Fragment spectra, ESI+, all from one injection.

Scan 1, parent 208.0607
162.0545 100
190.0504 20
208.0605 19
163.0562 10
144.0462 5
Ion C10H10NO4+, likely [M+H]+ of C10H9NO4; structure open. Retention time: 1.5 min.
Peaks:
- 162.0545: C9H8NO2+ loss of CH2O2
- 190.0504: C10H8NO3+ loss of H2O
- 208.0605: C10H10NO4+ precursor
Ranked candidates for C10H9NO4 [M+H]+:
- 2-(6-hydroxy-2-oxo-1,3-dihydroindol-3-yl)acetic acid, O=C(O)CC1C(=O)Nc2cc(O)ccc21 (8%)
- 2-(7-hydroxy-2-oxo-1,3-dihydroindol-3-yl)acetic acid, O=C(O)CC1C(=O)Nc2c(O)cccc21 (7%)
- 2-(5-hydroxy-2-oxo-1,3-dihydroindol-3-yl)acetic acid, O=C(O)CC1C(=O)Nc2ccc(O)cc21 (in silico) (5%)
- not listed (80%)

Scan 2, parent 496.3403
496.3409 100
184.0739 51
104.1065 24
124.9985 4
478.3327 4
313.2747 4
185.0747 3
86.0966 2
lysophosphatidylcholine; LPC 16:0; C24H50NO7P; [M+H]+. Branching and the place of the chain on the backbone are not determined. Retention time: 6.1 min.
Peaks:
- 86.0966: C5H12N+
- 104.1065: C5H14NO+
- 184.0739: C5H15NO4P+
- 313.2747: C19H37O3+ loss of C5H14NO4P
- 478.3327: C24H49NO6P+ loss of H2O
- 496.3409: C24H51NO7P+ precursor

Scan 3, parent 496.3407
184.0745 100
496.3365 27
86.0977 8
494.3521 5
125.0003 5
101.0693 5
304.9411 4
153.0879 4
The ion is C24H51NO7P+. Retention time: 6.0 min.
Peaks:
- 86.0977: C5H12N+
- 125.0003: C2H6O4P+
- 496.3365: C24H51NO7P+ precursor

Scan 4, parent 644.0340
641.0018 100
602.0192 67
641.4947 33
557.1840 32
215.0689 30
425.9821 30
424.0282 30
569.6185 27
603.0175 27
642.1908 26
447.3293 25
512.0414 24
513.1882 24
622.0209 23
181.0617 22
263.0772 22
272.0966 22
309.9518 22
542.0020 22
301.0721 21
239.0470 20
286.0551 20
No annotation. Retention time: 3.7 min.

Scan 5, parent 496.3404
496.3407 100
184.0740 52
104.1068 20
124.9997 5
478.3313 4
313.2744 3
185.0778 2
Fragments are those of a lysophosphatidylcholine. Mass fits LPC 16:0, C24H50NO7P, as [M+H]+. Retention time: 6.2 min.
Peaks:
- 104.1068: C5H14NO+
- 124.9997: C2H6O4P+
- 184.0740: C5H15NO4P+
- 313.2744: C19H37O3+ loss of C5H14NO4P
- 478.3313: C24H49NO6P+ loss of H2O
- 496.3407: C24H51NO7P+ precursor

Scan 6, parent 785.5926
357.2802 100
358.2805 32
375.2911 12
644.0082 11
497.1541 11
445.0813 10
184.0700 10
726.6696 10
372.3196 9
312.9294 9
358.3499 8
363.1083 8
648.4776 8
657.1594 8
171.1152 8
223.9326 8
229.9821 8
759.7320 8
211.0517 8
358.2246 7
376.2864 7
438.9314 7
The ion is C48H81O8+. Retention time: 5.2 min.
Peaks:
- 357.2802: C24H37O2+
- 363.1083: C18H19O8+
- 375.2911: C24H39O3+

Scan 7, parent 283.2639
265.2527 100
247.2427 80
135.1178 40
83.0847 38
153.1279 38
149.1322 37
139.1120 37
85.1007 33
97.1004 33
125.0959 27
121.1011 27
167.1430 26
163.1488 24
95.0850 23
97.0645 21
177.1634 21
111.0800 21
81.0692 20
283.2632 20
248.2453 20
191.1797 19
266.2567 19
The ion is C18H35O2+. Retention time: 6.3 min.
Peaks:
- 81.0692: C6H9+
- 83.0847: C6H11+
- 85.1007: C6H13+ loss of C12H22O2
- 95.0850: C7H11+ loss of C11H24O2
- 97.0645: C6H9O+ loss of C12H26O
- 97.1004: C7H13+ loss of C11H22O2
- 111.0800: C7H11O+ loss of C11H24O
- 121.1011: C9H13+ loss of C9H22O2
- 125.0959: C8H13O+ loss of C10H22O
- 135.1178: C10H15+ loss of C8H20O2
- 139.1120: C9H15O+ loss of C9H20O
- 149.1322: C11H17+ loss of C7H18O2
- 153.1279: C10H17O+ loss of C8H18O
- 167.1430: C11H19O+ loss of C7H16O
- 247.2427: C18H31+ loss of 2 H2O
- 265.2527: C18H33O+ loss of H2O
- 283.2632: C18H35O2+ precursor

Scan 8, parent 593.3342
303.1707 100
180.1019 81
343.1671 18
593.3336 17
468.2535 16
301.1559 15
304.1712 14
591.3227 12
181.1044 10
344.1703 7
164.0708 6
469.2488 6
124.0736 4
Ion C33H45N4O6+, likely [M+H]+ of C33H44N4O6; structure open. Retention time: 4.7 min.
Peaks:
- 164.0708: C9H10NO2+
- 180.1019: C10H14NO2+
- 301.1559: C17H21N2O3+
- 303.1707: C17H23N2O3+
- 468.2535: C31H34NO3+ loss of C2H11N3O3
- 469.2488: C30H33N2O3+ loss of C3H12N2O3
- 593.3336: C33H45N4O6+ precursor
Ranked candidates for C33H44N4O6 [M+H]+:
- Urobilinogen, CCC1=C(C)C(Cc2[nH]c(Cc3[nH]c(CC4NC(=O)C(C)=C4CC)c(C)c3CCC(=O)O)c(CCC(=O)O)c2C)NC1=O (47%)
- CCC1=C(C)C(Cc2[nH]c(Cc3[nH]c(CC4NC(=O)C(CC)=C4C)c(C)c3CCC(=O)O)c(CCC(=O)O)c2C)NC1=O (14%)
- not listed (39%)

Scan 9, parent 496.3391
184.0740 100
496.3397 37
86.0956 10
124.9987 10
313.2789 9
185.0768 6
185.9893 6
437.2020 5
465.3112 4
Level 3: LPC 16:0 | C24H50NO7P | [M+H]+. Retention time: 5.9 min.
Peaks:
- 86.0956: C5H12N+
- 124.9987: C2H6O4P+
- 184.0740: C5H15NO4P+
- 496.3397: C24H51NO7P+ precursor

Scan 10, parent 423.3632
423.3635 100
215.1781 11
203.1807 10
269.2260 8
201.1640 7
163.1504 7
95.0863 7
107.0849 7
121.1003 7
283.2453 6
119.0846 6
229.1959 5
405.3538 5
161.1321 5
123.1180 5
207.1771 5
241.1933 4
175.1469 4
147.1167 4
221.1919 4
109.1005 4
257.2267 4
The ion is best explained as C30H47O+. Retention time: 5.4 min.
Peaks:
- 95.0863: C7H11+
- 107.0849: C8H11+
- 109.1005: C8H13+
- 119.0846: C9H11+
- 121.1003: C9H13+
- 123.1180: C9H15+
- 147.1167: C11H15+
- 161.1321: C12H17+
- 175.1469: C13H19+
- 201.1640: C15H21+
- 203.1807: C15H23+
- 215.1781: C16H23+
- 229.1959: C17H25+ loss of C13H22O
- 241.1933: C18H25+ loss of C12H22O
- 257.2267: C19H29+ loss of C11H18O
- 269.2260: C20H29+ loss of C10H18O
- 405.3538: C30H45+ loss of H2O
- 423.3635: C30H47O+ precursor

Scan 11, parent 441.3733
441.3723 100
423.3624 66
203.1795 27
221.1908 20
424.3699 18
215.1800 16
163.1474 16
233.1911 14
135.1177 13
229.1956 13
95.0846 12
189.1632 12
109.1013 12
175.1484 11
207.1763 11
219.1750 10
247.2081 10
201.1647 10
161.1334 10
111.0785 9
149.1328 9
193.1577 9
The ion is C30H49O2+. Class: Prenol lipids. Retention time: 6.5 min.
Peaks:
- 95.0846: C7H11+
- 109.1013: C8H13+
- 135.1177: C10H15+
- 149.1328: C11H17+
- 161.1334: C12H17+
- 163.1474: C12H19+
- 175.1484: C13H19+
- 189.1632: C14H21+
- 193.1577: C13H21O+
- 201.1647: C15H21+
- 203.1795: C15H23+
- 215.1800: C16H23+
- 219.1750: C15H23O+
- 221.1908: C15H25O+
- 229.1956: C17H25+
- 233.1911: C16H25O+
- 423.3624: C30H47O+ loss of H2O
- 441.3723: C30H49O2+ precursor

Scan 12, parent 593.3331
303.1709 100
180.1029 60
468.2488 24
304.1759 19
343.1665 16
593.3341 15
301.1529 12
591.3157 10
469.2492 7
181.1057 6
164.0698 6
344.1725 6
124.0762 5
Ion C33H45N4O6+, likely [M+H]+ of C33H44N4O6; structure open. Retention time: 4.7 min.
Peaks:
- 124.0762: C7H10NO+
- 164.0698: C9H10NO2+
- 180.1029: C10H14NO2+
- 303.1709: C17H23N2O3+
- 343.1665: C19H23N2O4+
- 468.2488: C26H34N3O5+ loss of C7H11NO
- 593.3341: C33H45N4O6+ precursor
Ranked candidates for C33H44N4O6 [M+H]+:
- Urobilinogen, CCC1=C(C)C(Cc2[nH]c(Cc3[nH]c(CC4NC(=O)C(C)=C4CC)c(C)c3CCC(=O)O)c(CCC(=O)O)c2C)NC1=O (47%)
- CCC1=C(C)C(Cc2[nH]c(Cc3[nH]c(CC4NC(=O)C(CC)=C4C)c(C)c3CCC(=O)O)c(CCC(=O)O)c2C)NC1=O (14%)
- not listed (39%)

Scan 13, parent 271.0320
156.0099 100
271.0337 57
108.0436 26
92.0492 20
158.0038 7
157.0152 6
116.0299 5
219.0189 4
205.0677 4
Tentative: sulfamethizole (C9H10N4O2S2, [M+H]+), Cc1nnc(NS(=O)(=O)c2ccc(N)cc2)s1, or a close isomer. Compound class: Benzenoids > Benzene and substituted derivatives. Retention time: 2.2 min.
Peaks:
- 92.0492: C6H6N+ loss of C3H5N3O2S2
- 108.0436: C6H6NO+ loss of C3H5N3OS2
- 271.0337: C9H11N4O2S2+ precursor

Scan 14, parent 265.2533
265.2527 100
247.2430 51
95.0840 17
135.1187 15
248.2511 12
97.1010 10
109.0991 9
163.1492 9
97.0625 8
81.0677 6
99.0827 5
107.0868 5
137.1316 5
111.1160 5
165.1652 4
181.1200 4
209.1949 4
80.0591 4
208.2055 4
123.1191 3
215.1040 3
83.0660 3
The ion is C18H33O+. Retention time: 6.3 min.
Peaks:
- 97.1010: C7H13+ loss of C11H20O
- 107.0868: C8H11+ loss of C10H22O
- 111.1160: C8H15+ loss of C10H18O
- 137.1316: C10H17+ loss of C8H16O
- 163.1492: C12H19+ loss of C6H14O
- 247.2430: C18H31+ loss of H2O
- 265.2527: C18H33O+ precursor

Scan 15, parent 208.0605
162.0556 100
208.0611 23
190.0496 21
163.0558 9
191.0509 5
Ion C10H10NO4+, likely [M+H]+ of C10H9NO4; structure open. Retention time: 1.5 min.
Peaks:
- 162.0556: C9H8NO2+ loss of CH2O2
- 190.0496: C10H8NO3+ loss of H2O
- 208.0611: C10H10NO4+ precursor
Ranked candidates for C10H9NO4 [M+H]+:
- 2-(6-hydroxy-2-oxo-1,3-dihydroindol-3-yl)acetic acid, O=C(O)CC1C(=O)Nc2cc(O)ccc21 (8%)
- 2-(7-hydroxy-2-oxo-1,3-dihydroindol-3-yl)acetic acid, O=C(O)CC1C(=O)Nc2c(O)cccc21 (7%)
- 2-(5-hydroxy-2-oxo-1,3-dihydroindol-3-yl)acetic acid, O=C(O)CC1C(=O)Nc2ccc(O)cc21 (in silico) (5%)
- not listed (80%)

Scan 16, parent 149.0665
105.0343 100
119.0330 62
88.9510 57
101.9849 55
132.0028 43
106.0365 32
Not annotated. Retention time: 4.4 min.

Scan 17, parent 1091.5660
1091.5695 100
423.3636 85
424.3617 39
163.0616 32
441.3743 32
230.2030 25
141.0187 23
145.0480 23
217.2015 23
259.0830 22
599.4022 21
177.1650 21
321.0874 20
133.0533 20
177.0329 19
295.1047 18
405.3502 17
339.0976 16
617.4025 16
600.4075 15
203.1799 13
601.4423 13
Ion C53H87O23+, likely [M+H]+ of C53H86O23; structure open. Retention time: 3.6 min.
Peaks:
- 141.0187: C6H5O4+
- 177.1650: C13H21+
- 203.1799: C15H23+
- 259.0830: C11H15O7+
- 295.1047: C11H19O9+
- 405.3502: C30H45+
- 423.3636: C30H47O+
- 441.3743: C30H49O2+
- 601.4423: C37H61O6+
- 617.4025: C36H57O8+
- 1091.5695: C53H87O23+ precursor

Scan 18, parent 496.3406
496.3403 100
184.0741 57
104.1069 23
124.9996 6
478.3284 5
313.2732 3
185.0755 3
Lipid: LPC 16:0 (C24H50NO7P, [M+H]+). Branching and the place of the chain on the backbone are not determined. Retention time: 6.2 min.
Peaks:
- 104.1069: C5H14NO+
- 124.9996: C2H6O4P+
- 184.0741: C5H15NO4P+
- 313.2732: C19H37O3+ loss of C5H14NO4P
- 478.3284: C24H49NO6P+ loss of H2O
- 496.3403: C24H51NO7P+ precursor

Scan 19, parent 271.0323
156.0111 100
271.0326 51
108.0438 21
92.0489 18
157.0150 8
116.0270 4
C9H10N4O2S2, seen as [M+H]+. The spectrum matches sulfamethizole, Cc1nnc(NS(=O)(=O)c2ccc(N)cc2)s1 (MSI level 2). Retention time: 2.2 min.
Peaks:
- 92.0489: C6H6N+ from *c1ccc(N)cc1
- 108.0438: C6H6NO+ loss of C3H5N3OS2
- 116.0270: C3H6N3S+ loss of C6H5NO2S
- 156.0111: C6H6NO2S+ from *S(=O)(=O)c1ccc(N)cc1
- 271.0326: C9H11N4O2S2+ precursor

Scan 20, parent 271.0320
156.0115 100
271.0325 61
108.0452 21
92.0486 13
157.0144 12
[M+H]+ of sulfamethizole (C9H10N4O2S2); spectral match. Cc1nnc(NS(=O)(=O)c2ccc(N)cc2)s1. Class: Benzene and substituted derivatives. Retention time: 2.2 min.
Peaks:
- 92.0486: C6H6N+ from *c1ccc(N)cc1
- 108.0452: C6H6NO+ loss of C3H5N3OS2
- 156.0115: C6H6NO2S+ from *S(=O)(=O)c1ccc(N)cc1
- 271.0325: C9H11N4O2S2+ precursor

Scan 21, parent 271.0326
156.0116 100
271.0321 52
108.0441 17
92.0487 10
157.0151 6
Neutral formula C9H10N4O2S2 ([M+H]+); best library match sulfamethizole, SMILES c1(N)ccc(S(=O)(=O)Nc2nnc(C)s2)cc1. Retention time: 2.2 min.
Peaks:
- 92.0487: C6H6N+ from *c1ccc(N)cc1
- 108.0441: C6H6NO+ loss of C3H5N3OS2
- 156.0116: C6H6NO2S+ from *S(=O)(=O)c1ccc(N)cc1
- 271.0321: C9H11N4O2S2+ precursor

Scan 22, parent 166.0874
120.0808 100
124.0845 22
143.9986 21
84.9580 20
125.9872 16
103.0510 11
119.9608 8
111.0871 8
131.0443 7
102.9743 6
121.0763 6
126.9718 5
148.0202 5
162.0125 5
Ion C9H12NO2+, likely [M+H]+ of C9H11NO2; structure open. Retention time: 0.5 min.
Peaks:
- 120.0808: C8H10N+ loss of CH2O2
Ranked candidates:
- Cinnamic acid, O=C(O)C=Cc1ccccc1 as [M+NH4]+ (19%)
- Phenylalanine, NC(Cc1ccccc1)C(=O)O as [M+H]+ (8%)
- not listed (73%)

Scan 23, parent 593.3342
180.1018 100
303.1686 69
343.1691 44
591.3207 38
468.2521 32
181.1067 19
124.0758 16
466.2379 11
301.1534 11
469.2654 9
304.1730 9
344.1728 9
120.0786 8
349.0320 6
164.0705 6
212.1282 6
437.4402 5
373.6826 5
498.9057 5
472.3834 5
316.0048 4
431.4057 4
Ion C33H45N4O6+, likely [M+H]+ of C33H44N4O6; structure open. Class: Tetrapyrroles and derivatives. Retention time: 4.6 min.
Peaks:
- 124.0758: C7H10NO+
- 164.0705: C9H10NO2+
- 180.1018: C10H14NO2+
- 212.1282: C11H18NO3+
- 301.1534: C17H21N2O3+
- 343.1691: C24H23O2+
- 466.2379: C31H32NO3+ loss of C2H13N3O3
Ranked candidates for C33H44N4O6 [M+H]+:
- Urobilinogen, CCC1=C(C)C(Cc2[nH]c(Cc3[nH]c(CC4NC(=O)C(C)=C4CC)c(C)c3CCC(=O)O)c(CCC(=O)O)c2C)NC1=O (47%)
- CCC1=C(C)C(Cc2[nH]c(Cc3[nH]c(CC4NC(=O)C(CC)=C4C)c(C)c3CCC(=O)O)c(CCC(=O)O)c2C)NC1=O (14%)
- not listed (39%)

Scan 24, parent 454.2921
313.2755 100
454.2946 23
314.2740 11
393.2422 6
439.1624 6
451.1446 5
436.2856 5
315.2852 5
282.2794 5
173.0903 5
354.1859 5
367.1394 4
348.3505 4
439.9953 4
Fragments are those of a lysophosphatidylethanolamine. Mass fits LPE 16:0, C21H44NO7P, as [M+H]+. Branching and the place of the chain on the backbone are not determined. Retention time: 5.9 min.
Peaks:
- 282.2794: C18H36NO+ loss of C3H9O6P
- 313.2755: C19H37O3+ loss of C2H8NO4P
- 393.2422: C19H38O6P+ loss of C2H7NO
- 436.2856: C21H43NO6P+ loss of H2O
- 454.2946: C21H45NO7P+ precursor

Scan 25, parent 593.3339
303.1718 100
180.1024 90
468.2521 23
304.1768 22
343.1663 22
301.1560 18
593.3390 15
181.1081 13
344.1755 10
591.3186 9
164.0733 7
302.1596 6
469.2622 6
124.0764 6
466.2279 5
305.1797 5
Ion C33H45N4O6+, likely [M+H]+ of C33H44N4O6; structure open. Class: Tetrapyrroles and derivatives. Retention time: 4.7 min.
Peaks:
- 124.0764: C7H10NO+
- 180.1024: C10H14NO2+
- 301.1560: C17H21N2O3+
- 303.1718: C17H23N2O3+
- 343.1663: C19H23N2O4+
- 344.1755: C22H22N3O+
- 593.3390: C33H45N4O6+ precursor
Ranked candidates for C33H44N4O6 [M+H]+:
- Urobilinogen, CCC1=C(C)C(Cc2[nH]c(Cc3[nH]c(CC4NC(=O)C(C)=C4CC)c(C)c3CCC(=O)O)c(CCC(=O)O)c2C)NC1=O (47%)
- CCC1=C(C)C(Cc2[nH]c(Cc3[nH]c(CC4NC(=O)C(CC)=C4C)c(C)c3CCC(=O)O)c(CCC(=O)O)c2C)NC1=O (14%)
- not listed (39%)

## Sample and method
Organism or sample type: Homo sapiens
MS platform: impact
Study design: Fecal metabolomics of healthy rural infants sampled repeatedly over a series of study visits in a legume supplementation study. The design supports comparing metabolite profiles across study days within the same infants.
Clinical group: healthy
Material: feces
Method: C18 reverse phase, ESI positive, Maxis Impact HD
Time: day 24
Extract: ethanol-water (9:1)
Dataset: Malawi Legume Study
Keywords: Stool, metabolomics
